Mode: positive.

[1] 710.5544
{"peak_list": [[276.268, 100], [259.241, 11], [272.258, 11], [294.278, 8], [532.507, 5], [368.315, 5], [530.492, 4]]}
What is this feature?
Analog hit: HexCer 34:3;O2 | [M+H]+ | delta +14.0157 | +CH2. So [M+H]+ of C41H75NO8. Probably one more CH2 (methylated form or homolog); the site is not known. The scaffold is a hypothesis. Observed at 18.7 min.
Annotated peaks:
259.241 = C19H31+
272.258 = C16H34NO2+
276.268 = C19H34N+
294.278 = C19H36NO+
368.315 = C22H42NO3+
530.492 = C35H64NO2+
532.507 = C35H66NO2+

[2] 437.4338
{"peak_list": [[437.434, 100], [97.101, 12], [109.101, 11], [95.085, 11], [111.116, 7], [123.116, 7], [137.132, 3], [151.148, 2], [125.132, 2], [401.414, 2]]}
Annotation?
Composition C29H57O2+; not identified further. Confidence 0.96. Observed at 18.7 min.
Annotated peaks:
95.085 = C7H11+
97.101 = C7H13+
109.101 = C8H13+
111.116 = C8H15+
123.116 = C9H15+
125.132 = C9H17+
137.132 = C10H17+
151.148 = C11H19+
401.414 = C29H53+
437.434 = precursor

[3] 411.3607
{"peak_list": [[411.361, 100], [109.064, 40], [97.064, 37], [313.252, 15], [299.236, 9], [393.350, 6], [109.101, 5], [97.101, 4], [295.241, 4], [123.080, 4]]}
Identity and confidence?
Likely formula C29H46O ([M+H]+, ion C29H47O+). Confidence 0.96. Observed at 18.8 min.
Annotated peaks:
97.064 = C6H9O+
97.101 = C7H13+
109.064 = C7H9O+
109.101 = C8H13+
123.080 = C8H11O+
295.241 = C22H31+
299.236 = C21H31O+
313.252 = C22H33O+
393.350 = C29H45+
411.361 = precursor
Structure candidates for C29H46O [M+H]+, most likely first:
Stigmasta-4,22-dien-3-one, CCC(C=CC(C)C1CCC2C3CCC4=CC(=O)CCC4(C)C3CCC12C)C(C)C, p=0.21
C=C(CCC(C)C1CCC2C3CCC4=CC(=O)CCC4(C)C3CCC12C)C(C)CC, p=0.03
none of these, p=0.76

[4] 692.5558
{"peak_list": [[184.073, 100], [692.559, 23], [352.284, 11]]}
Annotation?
Lipid: PC O-30:0 (C38H78NO7P, [M+H]+). Observed at 19.3 min.
Annotated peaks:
184.073 = C5H15NO4P+
352.284 = C21H38NO3+
692.559 = precursor

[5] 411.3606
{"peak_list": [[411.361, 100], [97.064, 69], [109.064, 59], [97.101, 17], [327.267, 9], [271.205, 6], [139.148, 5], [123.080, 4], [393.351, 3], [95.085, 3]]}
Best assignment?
Likely formula C29H46O ([M+H]+, ion C29H47O+). Class: Steroids and steroid derivatives. Confidence 0.98. Observed at 19.5 min.
Annotated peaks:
95.085 = C7H11+
97.064 = C6H9O+
97.101 = C7H13+
109.064 = C7H9O+
123.080 = C8H11O+
139.148 = C10H19+
271.205 = C19H27O+
327.267 = C23H35O+
393.351 = C29H45+
411.361 = precursor
Structure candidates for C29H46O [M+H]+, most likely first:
Stigmasta-4,22-dien-3-one, CCC(C=CC(C)C1CCC2C3CCC4=CC(=O)CCC4(C)C3CCC12C)C(C)C, p=0.43
C=C(C)C(C)(C)CCC(C)C1CCC2C3CCC4=CC(=O)CCC4(C)C3CCC12C, p=0.04
CCC(=CCC(C)C)C(C)C1CCC2C3CCC4=CC(=O)CCC4(C)C3CCC12C, p=0.03
none of these, p=0.50

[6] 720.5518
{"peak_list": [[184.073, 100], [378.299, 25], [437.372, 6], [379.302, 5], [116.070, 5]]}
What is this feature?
Fragments are those of a phosphatidylcholine. Mass fits PC 31:0, C39H78NO8P, as [M+H]+. Observed at 19.5 min.
Annotated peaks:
116.070 = C5H10NO2+
184.073 = C5H15NO4P+
378.299 = C23H40NO3+
437.372 = C24H54O4P+

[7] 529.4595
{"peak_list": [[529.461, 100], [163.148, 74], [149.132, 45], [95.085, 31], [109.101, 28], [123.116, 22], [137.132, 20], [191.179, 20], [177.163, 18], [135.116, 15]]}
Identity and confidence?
Likely formula C35H60O3 ([M+H]+, ion C35H61O3+). Class: Prenol lipids. Confidence 0.71. Observed at 19.8 min.
Annotated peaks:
95.085 = C7H11+
109.101 = C8H13+
123.116 = C9H15+
135.116 = C10H15+
137.132 = C10H17+
149.132 = C11H17+
163.148 = C12H19+
177.163 = C13H21+
191.179 = C14H23+
529.461 = precursor

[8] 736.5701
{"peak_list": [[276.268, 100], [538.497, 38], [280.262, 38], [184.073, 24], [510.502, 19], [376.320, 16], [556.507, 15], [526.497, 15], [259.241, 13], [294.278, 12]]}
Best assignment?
Likely formula C43H77NO8 ([M+H]+, ion C43H78NO8+). Class: Sphingolipids. Confidence 0.90. Observed at 19.9 min.
Annotated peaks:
184.073 = C9H12O4+•
259.241 = C19H31+
276.268 = C19H34N+
280.262 = C18H34NO+
294.278 = C19H36NO+
376.320 = C24H42NO2+
510.502 = C36H64N+
526.497 = C36H64NO+
538.497 = C37H64NO+
556.507 = C37H66NO2+

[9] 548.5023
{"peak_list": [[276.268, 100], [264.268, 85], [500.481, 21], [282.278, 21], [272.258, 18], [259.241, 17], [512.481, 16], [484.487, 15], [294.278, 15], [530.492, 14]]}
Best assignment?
Fragments are those of a ceramide. Mass fits Cer 35:3;O2, C35H65NO3, as [M+H]+. Observed at 19.9 min.
Annotated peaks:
259.241 = C19H31+
264.268 = C18H34N+
272.258 = C16H34NO2+
276.268 = C19H34N+
282.278 = C18H36NO+
294.278 = C19H36NO+
484.487 = C34H62N+
500.481 = C34H62NO+
512.481 = C35H62NO+
530.492 = C35H64NO2+

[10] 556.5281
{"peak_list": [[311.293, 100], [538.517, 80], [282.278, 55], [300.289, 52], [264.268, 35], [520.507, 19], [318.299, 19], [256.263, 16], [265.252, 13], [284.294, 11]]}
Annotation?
Composition C34H70NO4+; not identified further. Class: Sphingolipids. Confidence 1.00. Observed at 20.2 min.
Annotated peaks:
256.263 = C16H34NO+
264.268 = C18H34N+
265.252 = C18H33O+
282.278 = C18H36NO+
284.294 = C18H38NO+
300.289 = C18H38NO2+
311.293 = C20H39O2+
318.299 = C18H40NO3+
520.507 = C34H66NO2+
538.517 = C34H68NO3+

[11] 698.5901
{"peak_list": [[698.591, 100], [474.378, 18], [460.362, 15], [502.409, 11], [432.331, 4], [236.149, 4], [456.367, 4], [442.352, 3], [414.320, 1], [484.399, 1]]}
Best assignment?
Lipid: DGTS 31:0 (C41H79NO7, [M+H]+). Observed at 20.3 min.
Annotated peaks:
236.149 = C10H22NO5+
414.320 = C23H44NO5+
432.331 = C23H46NO6+
442.352 = C25H48NO5+
456.367 = C26H50NO5+
460.362 = C25H50NO6+
474.378 = C26H52NO6+
484.399 = C28H54NO5+
502.409 = C28H56NO6+
698.591 = precursor

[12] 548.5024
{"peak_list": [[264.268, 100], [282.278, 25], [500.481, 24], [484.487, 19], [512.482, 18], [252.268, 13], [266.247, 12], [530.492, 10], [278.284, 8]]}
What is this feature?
Lipid: Cer 18:1;O2/17:2 (C35H65NO3, [M+H]+). Observed at 20.4 min.
Annotated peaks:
252.268 = C17H34N+
264.268 = C18H34N+
266.247 = C17H32NO+
278.284 = C19H36N+
282.278 = C18H36NO+
484.487 = C34H62N+
500.481 = C34H62NO+
512.482 = C35H62NO+
530.492 = C35H64NO2+

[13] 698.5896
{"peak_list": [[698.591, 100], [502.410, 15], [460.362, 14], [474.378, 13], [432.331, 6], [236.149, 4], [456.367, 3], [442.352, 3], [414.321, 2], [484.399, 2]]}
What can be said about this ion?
Lipid: DGTS 31:0 (C41H79NO7, [M+H]+). Observed at 20.5 min.
Annotated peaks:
236.149 = C10H22NO5+
414.321 = C23H44NO5+
432.331 = C23H46NO6+
442.352 = C25H48NO5+
456.367 = C26H50NO5+
460.362 = C25H50NO6+
474.378 = C26H52NO6+
484.399 = C28H54NO5+
502.410 = C28H56NO6+
698.591 = precursor

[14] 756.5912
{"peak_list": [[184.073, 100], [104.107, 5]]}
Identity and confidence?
Formula only (level 4): ion C43H83NO7P+; adduct uncertain. Observed at 20.6 min.
Annotated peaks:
104.107 = C5H14NO+
184.073 = C5H15NO4P+

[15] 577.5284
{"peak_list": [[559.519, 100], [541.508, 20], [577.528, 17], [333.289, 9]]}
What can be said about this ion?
Ion formula probably C36H69N2O3+. Confidence 0.56. Observed at 20.6 min.
Annotated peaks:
333.289 = C21H37N2O+
541.508 = C36H65N2O+
559.519 = C36H67N2O2+
577.528 = precursor
Structure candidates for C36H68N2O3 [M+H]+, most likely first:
2,3-bis(2-hydroxypentadecylamino)phenol, CCCCCCCCCCCCCC(O)CNc1cccc(O)c1NCC(O)CCCCCCCCCCCCC, p=0.21
none of these, p=0.79

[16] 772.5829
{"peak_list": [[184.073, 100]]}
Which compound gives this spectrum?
Likely formula C43H82NO8P ([M+H]+, ion C43H83NO8P+). Class: Glycerophospholipids. Confidence 0.97. Observed at 21.0 min.
Annotated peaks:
184.073 = C5H15NO4P+

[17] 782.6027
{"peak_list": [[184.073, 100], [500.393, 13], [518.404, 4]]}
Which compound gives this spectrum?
Composition C45H85NO7P+; not identified further. Class: Glycerophospholipids. Confidence 0.99. Observed at 21.1 min.
Annotated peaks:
184.073 = C5H15NO4P+

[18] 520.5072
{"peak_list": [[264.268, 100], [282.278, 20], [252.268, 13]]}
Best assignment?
Level 3: Cer 18:1;O2/16:0 | C34H67NO3 | [M+H-H2O]+. Double-bond positions are not determined. Observed at 21.2 min.
Annotated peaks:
252.268 = C17H34N+
264.268 = C18H34N+
282.278 = C18H36NO+

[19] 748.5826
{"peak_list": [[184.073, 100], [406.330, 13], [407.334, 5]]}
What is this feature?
Level 3: PC 33:0 | C41H82NO8P | [M+H]+. Observed at 21.3 min.
Annotated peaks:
184.073 = C5H15NO4P+
406.330 = C25H44NO3+

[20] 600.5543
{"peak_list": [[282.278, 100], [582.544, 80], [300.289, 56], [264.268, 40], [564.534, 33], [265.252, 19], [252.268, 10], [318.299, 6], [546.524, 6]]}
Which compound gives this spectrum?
Likely formula C36H73NO5 ([M+H]+, ion C36H74NO5+). Confidence 0.99. Observed at 21.3 min.
Annotated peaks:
252.268 = C17H34N+
264.268 = C18H34N+
265.252 = C18H33O+
282.278 = C18H36NO+
300.289 = C18H38NO2+
318.299 = C18H40NO3+
546.524 = C36H68NO2+
564.534 = C36H70NO3+
582.544 = C36H72NO4+

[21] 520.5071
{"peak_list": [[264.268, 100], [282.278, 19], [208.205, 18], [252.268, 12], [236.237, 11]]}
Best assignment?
Level 3: Cer 18:1;O2/16:0 | C34H67NO3 | [M+H-H2O]+. Observed at 21.4 min.
Annotated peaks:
208.205 = C14H26N+
236.237 = C16H30N+
252.268 = C17H34N+
264.268 = C18H34N+
282.278 = C18H36NO+

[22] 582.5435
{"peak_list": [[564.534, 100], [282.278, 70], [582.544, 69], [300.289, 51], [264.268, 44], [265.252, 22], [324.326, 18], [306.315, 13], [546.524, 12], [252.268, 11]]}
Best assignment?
Composition C36H72NO4+; not identified further. Confidence 1.00. Observed at 21.4 min.
Annotated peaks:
252.268 = C17H34N+
264.268 = C18H34N+
265.252 = C18H33O+
282.278 = C18H36NO+
300.289 = C18H38NO2+
306.315 = C21H40N+
324.326 = C21H42NO+
546.524 = C36H68NO2+
564.534 = C36H70NO3+
582.544 = precursor

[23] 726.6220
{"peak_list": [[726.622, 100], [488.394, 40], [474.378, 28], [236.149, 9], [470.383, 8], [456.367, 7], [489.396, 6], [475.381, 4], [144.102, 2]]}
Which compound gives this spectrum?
Lipid: DGTS 33:0 (C43H83NO7, [M+H]+). Observed at 21.9 min.
Annotated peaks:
144.102 = C7H14NO2+
236.149 = C10H22NO5+
456.367 = C26H50NO5+
470.383 = C27H52NO5+
474.378 = C26H52NO6+
488.394 = C27H54NO6+
726.622 = precursor

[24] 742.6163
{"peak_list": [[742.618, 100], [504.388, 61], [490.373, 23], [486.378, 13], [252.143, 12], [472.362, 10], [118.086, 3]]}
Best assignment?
Likely formula C43H83NO8 ([M+H]+, ion C43H84NO8+). Class: Glycerolipids. Confidence 0.95. Observed at 22.0 min.
Annotated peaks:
118.086 = C5H12NO2+
252.143 = C10H22NO6+
472.362 = C26H50NO6+
486.378 = C27H52NO6+
490.373 = C26H52NO7+
504.388 = C27H54NO7+
742.618 = precursor

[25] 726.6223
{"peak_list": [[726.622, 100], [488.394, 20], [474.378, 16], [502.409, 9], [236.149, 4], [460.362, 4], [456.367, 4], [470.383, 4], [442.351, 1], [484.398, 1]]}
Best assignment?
[M+H]+ of DGTS 33:0, C43H83NO7 (rule-based lipid annotation). Observed at 22.0 min.
Annotated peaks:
236.149 = C10H22NO5+
442.351 = C25H48NO5+
456.367 = C26H50NO5+
460.362 = C25H50NO6+
470.383 = C27H52NO5+
474.378 = C26H52NO6+
484.398 = C28H54NO5+
488.394 = C27H54NO6+
502.409 = C28H56NO6+
726.622 = precursor

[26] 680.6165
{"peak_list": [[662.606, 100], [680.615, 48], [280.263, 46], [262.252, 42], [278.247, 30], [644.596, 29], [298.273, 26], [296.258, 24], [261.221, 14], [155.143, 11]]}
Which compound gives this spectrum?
Likely formula C42H81NO5 ([M+H]+, ion C42H82NO5+). Class: Sphingolipids. Confidence 0.94. Observed at 22.4 min.
Annotated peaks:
155.143 = C10H19O+
261.221 = C18H29O+
262.252 = C18H32N+
278.247 = C18H32NO+
280.263 = C18H34NO+
296.258 = C18H34NO2+
298.273 = C18H36NO2+
644.596 = C42H78NO3+
662.606 = C42H80NO4+
680.615 = precursor

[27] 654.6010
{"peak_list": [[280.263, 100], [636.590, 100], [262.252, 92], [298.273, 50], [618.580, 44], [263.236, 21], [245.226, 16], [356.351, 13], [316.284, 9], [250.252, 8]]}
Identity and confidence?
Likely formula C40H79NO5 ([M+H]+, ion C40H80NO5+). Class: Sphingolipids. Confidence 0.97. Observed at 22.7 min.
Annotated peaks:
245.226 = C18H29+
250.252 = C17H32N+
262.252 = C18H32N+
263.236 = C18H31O+
280.263 = C18H34NO+
298.273 = C18H36NO2+
316.284 = C18H38NO3+
356.351 = C22H46NO2+
618.580 = C40H76NO3+
636.590 = C40H78NO4+

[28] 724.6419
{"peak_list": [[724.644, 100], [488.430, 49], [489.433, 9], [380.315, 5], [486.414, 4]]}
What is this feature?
Precursor ion composition C44H86NO6+; no structure assigned. Observed at 22.7 min.
Annotated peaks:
380.315 = C23H42NO3+
486.414 = C28H56NO5+
488.430 = C28H58NO5+
724.644 = precursor

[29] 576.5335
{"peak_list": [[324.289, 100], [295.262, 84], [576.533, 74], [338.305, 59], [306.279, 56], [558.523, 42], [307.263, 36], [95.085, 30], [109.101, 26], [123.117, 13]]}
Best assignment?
Ion formula probably C37H70NO3+. Confidence 0.68. Observed at 22.8 min.
Annotated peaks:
95.085 = C7H11+
109.101 = C8H13+
123.117 = C9H15+
295.262 = C19H35O2+
306.279 = C20H36NO+
307.263 = C20H35O2+
324.289 = C20H38NO2+
338.305 = C21H40NO2+
558.523 = C37H68NO2+
576.533 = precursor

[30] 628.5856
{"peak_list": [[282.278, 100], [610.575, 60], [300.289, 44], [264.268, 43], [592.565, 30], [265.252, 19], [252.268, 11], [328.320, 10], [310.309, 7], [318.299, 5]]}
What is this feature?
Likely formula C38H77NO5 ([M+H]+, ion C38H78NO5+). Confidence 0.99. Observed at 22.8 min.
Annotated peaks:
252.268 = C17H34N+
264.268 = C18H34N+
265.252 = C18H33O+
282.278 = C18H36NO+
300.289 = C18H38NO2+
310.309 = C20H40NO+
318.299 = C18H40NO3+
328.320 = C20H42NO2+
592.565 = C38H74NO3+
610.575 = C38H76NO4+

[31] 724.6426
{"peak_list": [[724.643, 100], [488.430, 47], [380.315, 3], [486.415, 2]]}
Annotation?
Precursor ion composition C44H86NO6+; no structure assigned. Observed at 22.8 min.
Annotated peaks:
380.315 = C23H42NO3+
486.415 = C28H56NO5+
488.430 = C28H58NO5+
724.643 = precursor

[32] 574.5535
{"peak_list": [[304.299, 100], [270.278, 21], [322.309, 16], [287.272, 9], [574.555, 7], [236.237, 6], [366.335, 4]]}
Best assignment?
Composition C38H72NO2+; not identified further. Confidence 0.98. Observed at 22.9 min.
Annotated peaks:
236.237 = C16H30N+
270.278 = C17H36NO+
287.272 = C21H35+
304.299 = C21H38N+
322.309 = C21H40NO+
366.335 = C23H44NO2+
574.555 = precursor

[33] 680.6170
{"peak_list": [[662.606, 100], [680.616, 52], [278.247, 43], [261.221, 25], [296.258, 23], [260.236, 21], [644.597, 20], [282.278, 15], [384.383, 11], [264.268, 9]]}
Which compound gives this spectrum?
Composition C42H82NO5+; not identified further. Confidence 0.99. Observed at 23.0 min.
Annotated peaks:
260.236 = C18H30N+
261.221 = C18H29O+
264.268 = C18H34N+
278.247 = C18H32NO+
282.278 = C18H36NO+
296.258 = C18H34NO2+
384.383 = C24H50NO2+
644.597 = C42H78NO3+
662.606 = C42H80NO4+
680.616 = precursor

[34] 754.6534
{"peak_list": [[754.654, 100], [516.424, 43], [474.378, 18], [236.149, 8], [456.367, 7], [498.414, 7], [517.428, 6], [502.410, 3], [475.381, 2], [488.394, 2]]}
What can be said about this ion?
Level 3: DGTS 35:0 | C45H87NO7 | [M+H]+. Observed at 23.1 min.
Annotated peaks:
236.149 = C10H22NO5+
456.367 = C26H50NO5+
474.378 = C26H52NO6+
488.394 = C27H54NO6+
498.414 = C29H56NO5+
502.410 = C28H56NO6+
516.424 = C29H58NO6+
754.654 = precursor

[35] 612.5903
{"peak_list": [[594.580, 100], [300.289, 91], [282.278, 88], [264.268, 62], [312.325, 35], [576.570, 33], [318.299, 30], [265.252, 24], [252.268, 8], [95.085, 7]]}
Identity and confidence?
Likely formula C38H77NO4 ([M+H]+, ion C38H78NO4+). Class: Sphingolipids. Confidence 1.00. Observed at 23.2 min.
Annotated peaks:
95.085 = C7H11+
252.268 = C17H34N+
264.268 = C18H34N+
265.252 = C18H33O+
282.278 = C18H36NO+
300.289 = C18H38NO2+
312.325 = C20H42NO+
318.299 = C18H40NO3+
576.570 = C38H74NO2+
594.580 = C38H76NO3+

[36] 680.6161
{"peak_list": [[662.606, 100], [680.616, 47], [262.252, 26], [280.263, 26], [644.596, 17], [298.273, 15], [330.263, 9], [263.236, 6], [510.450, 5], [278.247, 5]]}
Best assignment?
Composition C42H82NO5+; not identified further. Class: Sphingolipids. Confidence 0.99. Observed at 23.3 min.
Annotated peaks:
262.252 = C18H32N+
263.236 = C18H31O+
278.247 = C18H32NO+
280.263 = C18H34NO+
298.273 = C18H36NO2+
330.263 = C18H36NO4+
510.450 = C31H60NO4+
644.596 = C42H78NO3+
662.606 = C42H80NO4+
680.616 = precursor

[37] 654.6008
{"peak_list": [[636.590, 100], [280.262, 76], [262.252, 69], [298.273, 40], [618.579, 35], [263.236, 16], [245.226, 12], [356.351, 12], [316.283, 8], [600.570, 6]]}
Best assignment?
Likely formula C40H79NO5 ([M+H]+, ion C40H80NO5+). Class: Sphingolipids. Confidence 0.97. Observed at 23.3 min.
Annotated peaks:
245.226 = C18H29+
262.252 = C18H32N+
263.236 = C18H31O+
280.262 = C18H34NO+
298.273 = C18H36NO2+
316.283 = C18H38NO3+
356.351 = C22H46NO2+
600.570 = C40H74NO2+
618.579 = C40H76NO3+
636.590 = C40H78NO4+

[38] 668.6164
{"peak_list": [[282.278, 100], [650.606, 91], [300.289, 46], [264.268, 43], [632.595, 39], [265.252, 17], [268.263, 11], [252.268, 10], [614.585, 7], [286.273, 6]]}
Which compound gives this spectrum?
[M+H]+ of Cer 41:1;O4, C41H81NO5. Confidence 0.98. Observed at 23.3 min.
Annotated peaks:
252.268 = C17H34N+
264.268 = C18H34N+
265.252 = C18H33O+
268.263 = C17H34NO+
282.278 = C18H36NO+
286.273 = C17H36NO2+
300.289 = C18H38NO2+
614.585 = C41H76NO2+
632.595 = C41H78NO3+
650.606 = C41H80NO4+

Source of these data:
Source given for the study: soil microbial community
Mass spectrometer: LTQ Orbitrap Velos Pro
Preparation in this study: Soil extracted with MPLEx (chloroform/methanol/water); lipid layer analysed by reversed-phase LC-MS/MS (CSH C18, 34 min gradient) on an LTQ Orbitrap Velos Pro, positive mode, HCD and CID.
Sample metadata: material: arid grassland soil; treatment: dry soil, no rewetting; method: LC-MS/MS positive mode, reversed-phase lipidomics; time: 0 min after wet-up
Title: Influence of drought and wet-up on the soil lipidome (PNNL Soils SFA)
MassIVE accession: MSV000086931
